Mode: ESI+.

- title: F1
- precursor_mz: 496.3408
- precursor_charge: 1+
m/z=496.341 intensity=100 id=precursor
m/z=478.330 intensity=4 id=C24H49NO6P+ (H2O lost)
m/z=451.274 intensity=2
m/z=313.275 intensity=3 id=C19H37O3+
m/z=258.108 intensity=1
m/z=185.076 intensity=4
m/z=184.074 intensity=67 id=C5H15NO4P+
m/z=166.063 intensity=2
m/z=125.000 intensity=5 id=C2H6O4P+
m/z=105.111 intensity=1
m/z=104.107 intensity=25 id=C5H14NO+
m/z=86.096 intensity=2
Level 3: LPC 16:0 | C24H50NO7P | [M+H]+. It comes off at 6.1 min.

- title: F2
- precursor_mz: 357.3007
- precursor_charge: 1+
m/z=357.298 intensity=9 id=precursor
m/z=340.296 intensity=7
m/z=339.293 intensity=48
m/z=337.200 intensity=6
m/z=283.267 intensity=9
m/z=266.255 intensity=16
m/z=265.254 intensity=100 id=C18H33O+ (C3H8O3 lost)
m/z=248.245 intensity=8
m/z=247.244 intensity=24 id=C18H31+
m/z=165.161 intensity=13
m/z=137.134 intensity=12
m/z=135.117 intensity=14 id=C10H15+
m/z=123.123 intensity=7
m/z=121.102 intensity=14 id=C9H13+
m/z=97.101 intensity=14 id=C7H13+
m/z=85.099 intensity=7
m/z=83.087 intensity=5 id=C6H11+
m/z=81.069 intensity=7 id=C6H9+
Ion C21H41O4+, likely [M+H]+ of C21H40O4; structure open. Likely class: Glycerolipids. It comes off at 7.2 min.

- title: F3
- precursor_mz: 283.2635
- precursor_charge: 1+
m/z=266.258 intensity=18
m/z=265.253 intensity=100 id=C18H33O+ (H2O lost)
m/z=248.246 intensity=18
m/z=247.242 intensity=73 id=C18H31+ (2 H2O lost)
m/z=181.158 intensity=19 id=C12H21O+
m/z=177.163 intensity=23
m/z=167.142 intensity=23 id=C11H19O+
m/z=163.148 intensity=29
m/z=153.127 intensity=29 id=C10H17O+
m/z=149.133 intensity=23 id=C11H17+
m/z=139.111 intensity=32 id=C9H15O+
m/z=135.117 intensity=25 id=C10H15+
m/z=125.097 intensity=22 id=C8H13O+
m/z=121.101 intensity=20 id=C9H13+
m/z=97.101 intensity=29 id=C7H13+
m/z=97.065 intensity=18 id=C6H9O+
m/z=85.101 intensity=29 id=C6H13+
m/z=83.086 intensity=40 id=C6H11+
The ion is C18H35O2+. It comes off at 6.3 min.

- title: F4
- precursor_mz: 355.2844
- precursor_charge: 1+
m/z=355.284 intensity=98 id=precursor
m/z=337.273 intensity=42 id=C21H37O3+ (H2O lost)
m/z=264.239 intensity=28
m/z=263.238 intensity=100 id=C18H31O+ (C3H8O3 lost)
m/z=263.209 intensity=8
m/z=245.229 intensity=62
m/z=189.163 intensity=9 id=C14H21+
m/z=163.147 intensity=19 id=C12H19+
m/z=161.130 intensity=8
m/z=149.131 intensity=9 id=C11H17+
m/z=137.134 intensity=9
m/z=123.116 intensity=16 id=C9H15+
m/z=121.100 intensity=9
m/z=109.102 intensity=14 id=C8H13+
m/z=107.085 intensity=8 id=C8H11+
m/z=95.086 intensity=14 id=C7H11+
m/z=93.068 intensity=8
m/z=81.069 intensity=21
Ion C21H39O4+, likely [M+H]+ of C21H38O4; structure open. It comes off at 6.7 min.

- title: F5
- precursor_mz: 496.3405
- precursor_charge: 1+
m/z=496.341 intensity=100 id=precursor
m/z=479.321 intensity=2
m/z=478.326 intensity=4 id=C24H49NO6P+ (H2O lost)
m/z=339.218 intensity=1
m/z=326.273 intensity=1
m/z=313.271 intensity=6 id=C19H37O3+
m/z=258.115 intensity=1
m/z=185.078 intensity=2
m/z=184.073 intensity=59 id=C5H15NO4P+
m/z=125.000 intensity=4 id=C2H6O4P+
m/z=105.110 intensity=2
m/z=104.107 intensity=21 id=C5H14NO+
m/z=86.097 intensity=3 id=C5H12N+
Level 3: LPC 16:0 | C24H50NO7P | [M+H]+. The spectrum gives chain length, not branching or attachment site. It comes off at 6.1 min.

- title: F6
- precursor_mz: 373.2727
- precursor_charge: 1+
m/z=373.278 intensity=23 id=precursor
m/z=371.167 intensity=7
m/z=356.263 intensity=16
m/z=355.264 intensity=100 id=C24H35O2+ (H2O lost)
m/z=284.811 intensity=12
m/z=261.174 intensity=9
m/z=245.154 intensity=22 id=C16H21O2+
m/z=245.125 intensity=8
m/z=240.179 intensity=12
m/z=239.183 intensity=11
m/z=216.192 intensity=10
m/z=213.181 intensity=10
m/z=205.115 intensity=7
m/z=199.149 intensity=7 id=C15H19+
m/z=187.142 intensity=11
m/z=147.117 intensity=12 id=C11H15+
m/z=145.104 intensity=12
m/z=107.085 intensity=8 id=C8H11+
The ion is C24H37O3+. It comes off at 9.3 min.

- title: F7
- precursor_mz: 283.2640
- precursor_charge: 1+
m/z=265.254 intensity=100 id=C18H33O+ (H2O lost)
m/z=248.244 intensity=24
m/z=247.242 intensity=82 id=C18H31+ (2 H2O lost)
m/z=181.159 intensity=27 id=C12H21O+
m/z=177.165 intensity=24
m/z=167.144 intensity=33 id=C11H19O+
m/z=163.148 intensity=22
m/z=153.127 intensity=30 id=C10H17O+
m/z=149.132 intensity=37 id=C11H17+
m/z=139.111 intensity=38 id=C9H15O+
m/z=135.117 intensity=38 id=C10H15+
m/z=125.095 intensity=25 id=C8H13O+
m/z=121.101 intensity=24 id=C9H13+
m/z=111.117 intensity=29 id=C8H15+
m/z=97.101 intensity=32 id=C7H13+
m/z=95.085 intensity=30 id=C7H11+
m/z=85.101 intensity=29 id=C6H13+
m/z=83.085 intensity=31 id=C6H11+
The ion is C18H35O2+. It comes off at 6.3 min.

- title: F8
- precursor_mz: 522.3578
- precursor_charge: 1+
m/z=520.354 intensity=16
m/z=520.308 intensity=8
m/z=520.259 intensity=8
m/z=482.680 intensity=6
m/z=476.049 intensity=8
m/z=460.252 intensity=6
m/z=428.008 intensity=6
m/z=341.310 intensity=13
m/z=337.051 intensity=6
m/z=242.283 intensity=16 id=C16H36N+
m/z=185.063 intensity=6
m/z=184.074 intensity=100 id=C5H15NO4P+
m/z=165.091 intensity=6 id=C10H13O2+
m/z=124.996 intensity=6
m/z=88.038 intensity=8
m/z=86.097 intensity=9 id=C5H12N+
m/z=83.007 intensity=7
m/z=82.946 intensity=7
The ion is C26H53NO7P+. Likely class: Glycerophospholipids. It comes off at 6.1 min.

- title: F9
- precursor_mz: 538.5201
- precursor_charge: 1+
m/z=521.514 intensity=30
m/z=521.474 intensity=4
m/z=520.509 intensity=56 id=C34H66NO2+ (H2O lost)
m/z=520.378 intensity=4
m/z=503.518 intensity=4
m/z=502.496 intensity=21 id=C34H64NO+ (2 H2O lost)
m/z=336.928 intensity=5
m/z=282.279 intensity=20 id=C18H36NO+
m/z=266.273 intensity=9
m/z=265.272 intensity=22
m/z=264.268 intensity=100 id=C18H34N+
m/z=256.268 intensity=4
m/z=252.267 intensity=24 id=C17H34N+
m/z=238.183 intensity=3
m/z=203.049 intensity=4
m/z=158.959 intensity=5
m/z=110.113 intensity=4
m/z=109.102 intensity=4 id=C8H13+
Fragments are those of a ceramide. Mass fits Cer 18:1;O2/16:0, C34H67NO3, as [M+H]+. It comes off at 9.7 min.

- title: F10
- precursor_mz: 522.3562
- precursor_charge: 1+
m/z=522.358 intensity=100 id=precursor
m/z=505.347 intensity=3
m/z=504.351 intensity=3
m/z=433.015 intensity=2
m/z=357.231 intensity=2
m/z=339.293 intensity=4
m/z=339.227 intensity=3
m/z=295.155 intensity=2
m/z=258.109 intensity=4 id=C8H21NO6P+
m/z=193.030 intensity=2
m/z=186.065 intensity=2
m/z=185.074 intensity=4
m/z=184.073 intensity=65 id=C5H15NO4P+
m/z=125.000 intensity=10 id=C2H6O4P+
m/z=114.054 intensity=3 id=C5H8NO2+
m/z=105.109 intensity=3
m/z=104.107 intensity=28 id=C5H14NO+
m/z=86.096 intensity=6 id=C5H12N+
[M+H]+ of LPC 18:1, C26H52NO7P (rule-based lipid annotation). It comes off at 6.3 min.

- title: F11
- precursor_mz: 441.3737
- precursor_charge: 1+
m/z=441.372 intensity=100 id=precursor
m/z=424.363 intensity=26
m/z=423.362 intensity=64 id=C30H47O+ (H2O lost)
m/z=275.238 intensity=11 id=C19H31O+
m/z=247.208 intensity=17
m/z=221.191 intensity=21 id=C15H25O+
m/z=219.177 intensity=18
m/z=217.194 intensity=12 id=C16H25+
m/z=215.178 intensity=13 id=C16H23+
m/z=207.177 intensity=13
m/z=203.177 intensity=24
m/z=201.162 intensity=12
m/z=193.158 intensity=18 id=C13H21O+
m/z=175.149 intensity=13 id=C13H19+
m/z=163.147 intensity=22 id=C12H19+
m/z=161.131 intensity=14
m/z=135.116 intensity=21 id=C10H15+
m/z=95.085 intensity=14 id=C7H11+
The ion is C30H49O2+. It comes off at 6.5 min.

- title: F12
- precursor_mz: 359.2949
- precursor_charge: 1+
m/z=359.296 intensity=100 id=precursor
m/z=341.280 intensity=14
m/z=323.274 intensity=15 id=C24H35+ (2 H2O lost)
m/z=245.228 intensity=14 id=C18H29+
m/z=235.167 intensity=9
m/z=217.196 intensity=12 id=C16H25+
m/z=209.152 intensity=8 id=C13H21O2+
m/z=195.139 intensity=18 id=C12H19O2+
m/z=191.177 intensity=9
m/z=181.124 intensity=8 id=C11H17O2+
m/z=177.165 intensity=15 id=C13H21+
m/z=175.151 intensity=8
m/z=163.148 intensity=26 id=C12H19+
m/z=149.134 intensity=17
m/z=137.135 intensity=13
m/z=135.117 intensity=39 id=C10H15+
m/z=121.101 intensity=26 id=C9H13+
m/z=95.086 intensity=11 id=C7H11+
The ion is C24H39O2+. Likely class: Steroids and steroid derivatives. It comes off at 6.1 min.

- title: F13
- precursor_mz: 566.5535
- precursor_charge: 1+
m/z=564.277 intensity=15
m/z=563.335 intensity=12
m/z=549.551 intensity=37
m/z=548.538 intensity=27 id=C36H70NO2+ (H2O lost)
m/z=430.910 intensity=57
m/z=429.141 intensity=12
m/z=364.008 intensity=12
m/z=362.931 intensity=22
m/z=311.312 intensity=11
m/z=310.308 intensity=19 id=C20H40NO+
m/z=294.944 intensity=21
m/z=290.802 intensity=13
m/z=265.266 intensity=20
m/z=264.267 intensity=68 id=C18H34N+
m/z=226.951 intensity=100
m/z=226.920 intensity=12
m/z=158.964 intensity=30
m/z=90.978 intensity=27
Level 3: Cer 18:1;O2/18:0 | C36H71NO3 | [M+H]+. It comes off at 10.4 min.

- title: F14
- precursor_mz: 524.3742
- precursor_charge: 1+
m/z=524.371 intensity=100 id=precursor
m/z=522.577 intensity=6
m/z=507.437 intensity=6
m/z=421.270 intensity=5 id=C21H42O6P+
m/z=403.764 intensity=5
m/z=354.304 intensity=11
m/z=341.306 intensity=22 id=C21H41O3+
m/z=340.299 intensity=7 id=C24H38N+
m/z=258.109 intensity=6 id=C8H21NO6P+
m/z=247.260 intensity=6
m/z=184.075 intensity=94
m/z=184.030 intensity=6
m/z=155.006 intensity=9
m/z=137.123 intensity=5
m/z=106.029 intensity=6 id=C6H4NO+
m/z=104.108 intensity=18 id=C5H14NO+
m/z=87.098 intensity=5
m/z=86.095 intensity=9 id=C5H12N+
Fragments are those of a lysophosphatidylcholine. Mass fits LPC 18:0, C26H54NO7P, as [M+H]+. It comes off at 7.0 min.

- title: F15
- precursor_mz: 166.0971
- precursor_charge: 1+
m/z=166.098 intensity=98 id=precursor
m/z=163.083 intensity=3
m/z=125.082 intensity=7
m/z=125.062 intensity=3
m/z=124.087 intensity=100 id=C6H10N3+ (C2H2O lost)
m/z=123.078 intensity=4
m/z=102.976 intensity=4
m/z=97.075 intensity=4 id=C5H9N2+ (C3H3NO lost)
m/z=85.073 intensity=4
m/z=84.040 intensity=2
m/z=83.059 intensity=4 id=C4H7N2+ (C4H5NO lost)
m/z=82.034 intensity=5
Ion C8H12N3O+, likely [M+H]+ of C8H11N3O; structure open. Likely class: Organonitrogen compounds. It comes off at 10.0 min.
Structure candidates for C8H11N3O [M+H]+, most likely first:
- N-(2,5-dimethylpyrimidin-4-yl)acetamide, CC(=O)Nc1nc(C)ncc1C (in silico), p=0.08
- N-(2,6-dimethylpyrimidin-4-yl)acetamide, CC(=O)Nc1cc(C)nc(C)n1 (in silico), p=0.06
- N-(4,6-dimethylpyrimidin-2-yl)acetamide, CC(=O)Nc1nc(C)cc(C)n1, p=0.06
- other, p=0.80

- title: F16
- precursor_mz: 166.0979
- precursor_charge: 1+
m/z=166.098 intensity=100 id=precursor
m/z=148.087 intensity=17 id=C8H10N3+ (H2O lost)
m/z=126.088 intensity=7
m/z=125.110 intensity=7
m/z=125.095 intensity=6
m/z=125.082 intensity=5
m/z=124.087 intensity=98 id=C6H10N3+ (C2H2O lost)
m/z=109.061 intensity=5
m/z=107.062 intensity=11 id=C6H7N2+ (C2H5NO lost)
m/z=107.001 intensity=5
m/z=96.078 intensity=5
m/z=95.084 intensity=5 id=C7H11+ (CHN3O lost)
m/z=83.061 intensity=10 id=C4H7N2+ (C4H5NO lost)
Ion C8H12N3O+, likely [M+H]+ of C8H11N3O; structure open. It comes off at 8.6 min.

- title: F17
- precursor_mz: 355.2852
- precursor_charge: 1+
m/z=355.283 intensity=95 id=precursor
m/z=338.279 intensity=13
m/z=337.275 intensity=54 id=C21H37O3+ (H2O lost)
m/z=331.310 intensity=10
m/z=264.241 intensity=23
m/z=263.237 intensity=100 id=C18H31O+ (C3H8O3 lost)
m/z=245.226 intensity=41 id=C18H29+
m/z=179.179 intensity=11 id=C13H23+
m/z=175.147 intensity=11 id=C13H19+
m/z=161.132 intensity=14 id=C12H17+
m/z=135.117 intensity=9 id=C10H15+
m/z=121.101 intensity=13 id=C9H13+
m/z=111.116 intensity=14 id=C8H15+
m/z=109.104 intensity=18
m/z=107.086 intensity=13 id=C8H11+
m/z=95.086 intensity=21 id=C7H11+
m/z=95.016 intensity=9
m/z=81.070 intensity=12 id=C6H9+
[M+H]+ of C21H38O4. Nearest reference: MG 18:2; the fit is partial. It comes off at 6.7 min.

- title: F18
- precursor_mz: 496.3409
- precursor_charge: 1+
m/z=496.342 intensity=100 id=precursor
m/z=479.335 intensity=2
m/z=478.328 intensity=2
m/z=451.271 intensity=1
m/z=313.276 intensity=3 id=C19H37O3+
m/z=258.114 intensity=2
m/z=185.076 intensity=4
m/z=184.074 intensity=58 id=C5H15NO4P+
m/z=125.000 intensity=5 id=C2H6O4P+
m/z=104.107 intensity=21 id=C5H14NO+
Lipid: LPC 16:0 (C24H50NO7P, [M+H]+). It comes off at 6.1 min.

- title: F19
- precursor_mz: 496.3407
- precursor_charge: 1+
m/z=496.341 intensity=100 id=precursor
m/z=478.331 intensity=3 id=C24H49NO6P+ (H2O lost)
m/z=313.273 intensity=3 id=C19H37O3+
m/z=185.075 intensity=3
m/z=184.074 intensity=62 id=C5H15NO4P+
m/z=124.999 intensity=5 id=C2H6O4P+
m/z=104.107 intensity=24 id=C5H14NO+
m/z=86.097 intensity=4 id=C5H12N+
LPC 16:0, C24H50NO7P, [M+H]+; lysophosphatidylcholine by its class-specific fragments. It comes off at 6.2 min.

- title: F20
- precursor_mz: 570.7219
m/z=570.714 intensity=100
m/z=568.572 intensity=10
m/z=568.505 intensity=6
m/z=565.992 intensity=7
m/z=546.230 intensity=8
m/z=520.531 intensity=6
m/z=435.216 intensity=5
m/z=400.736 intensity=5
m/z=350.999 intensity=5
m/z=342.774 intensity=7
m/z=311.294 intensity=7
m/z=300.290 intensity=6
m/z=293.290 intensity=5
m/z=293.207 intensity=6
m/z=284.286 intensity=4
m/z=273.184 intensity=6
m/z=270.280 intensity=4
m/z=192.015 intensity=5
Not annotated. It comes off at 8.6 min.

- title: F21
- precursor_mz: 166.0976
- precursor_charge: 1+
m/z=166.098 intensity=100 id=precursor
m/z=151.009 intensity=4
m/z=149.092 intensity=4
m/z=148.092 intensity=5
m/z=125.093 intensity=4
m/z=125.070 intensity=7
m/z=124.088 intensity=85 id=C6H10N3+ (C2H2O lost)
m/z=123.080 intensity=4
m/z=107.059 intensity=5
m/z=84.045 intensity=10 id=C4H6NO+ (C4H6N2 lost)
m/z=81.071 intensity=3
Ion C8H12N3O+, likely [M+H]+ of C8H11N3O; structure open. It comes off at 9.5 min.
Structure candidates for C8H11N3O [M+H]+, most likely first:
- CC(=O)Nc1cnc(C)nc1C (in silico), p=0.07
- N-(2,5-dimethylpyrimidin-4-yl)acetamide, CC(=O)Nc1nc(C)ncc1C (in silico), p=0.07
- N-(4,6-dimethylpyrimidin-2-yl)acetamide, CC(=O)Nc1nc(C)cc(C)n1, p=0.06
- 1-(4,6-dimethyl-1,3,5-triazin-2-yl)propan-2-one, CC(=O)Cc1nc(C)nc(C)n1, p=0.06
- N-(2,6-dimethylpyrimidin-4-yl)acetamide, CC(=O)Nc1cc(C)nc(C)n1 (in silico), p=0.03
- other, p=0.71

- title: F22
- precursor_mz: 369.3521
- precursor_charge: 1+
m/z=369.353 intensity=100 id=precursor
m/z=259.244 intensity=12 id=C19H31+
m/z=248.244 intensity=8
m/z=233.240 intensity=9
m/z=229.193 intensity=12 id=C17H25+
m/z=203.179 intensity=12 id=C15H23+
m/z=193.190 intensity=7
m/z=189.166 intensity=9
m/z=175.148 intensity=18 id=C13H19+
m/z=165.163 intensity=14 id=C12H21+
m/z=161.132 intensity=34 id=C12H17+
m/z=149.132 intensity=15 id=C11H17+
m/z=147.115 intensity=26
m/z=135.113 intensity=11
m/z=121.100 intensity=10
m/z=109.100 intensity=7 id=C8H13+
m/z=105.071 intensity=7 id=C8H9+
m/z=95.086 intensity=19 id=C7H11+
[M+H-H2O]+ of C27H46O: Cholesterol, CC(C)CCCC(C)C1CCC2C3CC=C4CC(O)CCC4(C)C3CCC12C, or an isomer much like it. It comes off at 9.5 min.
Structure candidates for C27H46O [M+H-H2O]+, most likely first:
- Cholesterol, CC(C)CCCC(C)C1CCC2C3CC=C4CC(O)CCC4(C)C3CCC12C, p=0.28
- CC(C)CCCCCC1CCC2C3CC=C4CC(O)CCC4(C)C3CCC12C, p=0.13
- CC(C)CCCC(C)C1CC2C3CC=C4CC(O)CCC4(C)C3CCC2(C)C1, p=0.12
- CCCCCCC(C)C1CCC2C3CC=C4CC(O)CCC4(C)C3CCC12C, p=0.09
- CCC(CC)CCCC1CCC2C3CC=C4CC(O)CCC4(C)C3CCC12C, p=0.06
- other, p=0.32

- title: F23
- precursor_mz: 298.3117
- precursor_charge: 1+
m/z=298.310 intensity=100 id=precursor
m/z=296.342 intensity=5
m/z=279.238 intensity=5
m/z=259.163 intensity=4
m/z=257.265 intensity=6
m/z=257.233 intensity=4
m/z=256.263 intensity=51 id=C16H34NO+ (C3H6 lost)
m/z=251.958 intensity=5
m/z=241.106 intensity=4
m/z=207.056 intensity=6
m/z=158.913 intensity=6
m/z=116.106 intensity=5
m/z=88.040 intensity=6
Ion C19H40NO+, likely [M+H]+ of C19H39NO; structure open. It comes off at 7.8 min.
Structure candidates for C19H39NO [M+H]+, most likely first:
- Hexadecanoic acid propylamide, CCCCCCCCCCCCCCCC(=O)NCCC, p=0.13
- other, p=0.87

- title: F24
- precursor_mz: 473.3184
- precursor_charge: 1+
m/z=473.318 intensity=100 id=precursor
m/z=471.368 intensity=7
m/z=418.257 intensity=19
m/z=417.257 intensity=57 id=C25H38O3P+ (C4H8 lost)
m/z=417.201 intensity=6
m/z=406.930 intensity=6
m/z=363.197 intensity=5
m/z=362.193 intensity=24
m/z=361.191 intensity=69 id=C21H30O3P+
m/z=361.098 intensity=7
m/z=307.856 intensity=5
m/z=306.136 intensity=23
m/z=305.128 intensity=54 id=C17H22O3P+
m/z=295.067 intensity=6
m/z=249.069 intensity=70
m/z=182.080 intensity=5
m/z=173.038 intensity=10
m/z=147.124 intensity=9
Ion C29H46O3P+, likely [M+H]+ of C29H45O3P; structure open. It comes off at 8.2 min.
Structure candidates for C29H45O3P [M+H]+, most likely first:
- CC(C)(C)c1ccc(OP(C)(=O)Oc2ccc(C(C)(C)C)cc2C(C)(C)C)c(C(C)(C)C)c1, p=0.25
- bis(2,4-ditert-butylphenyl) methyl phosphite, COP(Oc1ccc(C(C)(C)C)cc1C(C)(C)C)Oc1ccc(C(C)(C)C)cc1C(C)(C)C, p=0.14
- Cc1cc(C(C)(C)C)c(OP(O)Oc2ccc(C(C)(C)C)cc2C(C)(C)C)c(C(C)(C)C)c1, p=0.11
- other, p=0.50

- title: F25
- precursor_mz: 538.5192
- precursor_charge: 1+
m/z=522.510 intensity=11
m/z=521.507 intensity=19
m/z=520.511 intensity=78 id=C34H66NO2+ (H2O lost)
m/z=503.506 intensity=11
m/z=502.497 intensity=9 id=C34H64NO+ (2 H2O lost)
m/z=490.506 intensity=6
m/z=432.890 intensity=6
m/z=404.899 intensity=9
m/z=282.277 intensity=21 id=C18H36NO+
m/z=265.271 intensity=8
m/z=264.268 intensity=100 id=C18H34N+
m/z=256.263 intensity=6 id=C16H34NO+
m/z=252.274 intensity=8
m/z=226.948 intensity=8
m/z=191.016 intensity=10
m/z=167.980 intensity=6
m/z=148.009 intensity=7
m/z=123.121 intensity=6
[M+H]+ of Cer 18:1;O2/16:0, C34H67NO3 (rule-based lipid annotation). Double-bond positions are not determined. It comes off at 9.7 min.

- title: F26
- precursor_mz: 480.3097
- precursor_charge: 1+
m/z=480.304 intensity=56 id=precursor
m/z=462.297 intensity=34 id=C23H45NO6P+ (H2O lost)
m/z=462.251 intensity=11
m/z=435.249 intensity=9 id=C21H40O7P+ (C2H7N lost)
m/z=434.245 intensity=11
m/z=361.104 intensity=12
m/z=340.289 intensity=22
m/z=339.291 intensity=100 id=C21H39O3+
m/z=339.248 intensity=10
m/z=337.277 intensity=10 id=C21H37O3+
m/z=321.290 intensity=11
m/z=308.301 intensity=13
m/z=297.186 intensity=9
m/z=269.291 intensity=13
m/z=181.997 intensity=11
m/z=179.007 intensity=9
m/z=147.115 intensity=11
m/z=88.038 intensity=10 id=C3H6NO2+
Level 3: LPE 18:1 | C23H46NO7P | [M+H]+. It comes off at 6.1 min.

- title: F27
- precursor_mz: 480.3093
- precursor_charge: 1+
m/z=480.311 intensity=54 id=precursor
m/z=478.291 intensity=25
m/z=477.277 intensity=11
m/z=468.535 intensity=8
m/z=462.298 intensity=12 id=C23H45NO6P+ (H2O lost)
m/z=443.288 intensity=8
m/z=434.240 intensity=8
m/z=422.020 intensity=13
m/z=393.968 intensity=8
m/z=358.010 intensity=8
m/z=344.313 intensity=8
m/z=340.286 intensity=20 id=C20H38NO3+
m/z=339.292 intensity=100 id=C21H39O3+
m/z=339.192 intensity=7 id=C15H32O6P+
m/z=306.277 intensity=8
m/z=242.292 intensity=8
m/z=153.125 intensity=7
m/z=100.077 intensity=7 id=C5H10NO+
Fragments are those of a lysophosphatidylethanolamine. Mass fits LPE 18:1, C23H46NO7P, as [M+H]+. It comes off at 6.1 min.

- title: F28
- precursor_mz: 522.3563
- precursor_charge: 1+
m/z=522.356 intensity=100 id=precursor
m/z=520.343 intensity=10
m/z=520.266 intensity=3
m/z=519.343 intensity=3
m/z=504.334 intensity=3
m/z=493.304 intensity=3
m/z=469.013 intensity=4
m/z=394.329 intensity=3 id=C24H44NO3+
m/z=341.309 intensity=5
m/z=339.298 intensity=8
m/z=319.022 intensity=3
m/z=185.079 intensity=5
m/z=185.059 intensity=3 id=C12H9O2+
m/z=184.121 intensity=3
m/z=184.074 intensity=68 id=C5H15NO4P+
m/z=124.997 intensity=7
m/z=121.101 intensity=3 id=C9H13+
m/z=104.106 intensity=19
lysophosphatidylcholine; LPC 18:1; C26H52NO7P; [M+H]+. It comes off at 6.3 min.

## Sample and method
Organism: Homo sapiens
Instrument: impact
Extract: ethanol-water (9:1)
Material: feces
Method: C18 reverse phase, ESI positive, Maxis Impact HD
Time: day 18
Clinical group: healthy
Title: Malawi Legume Study
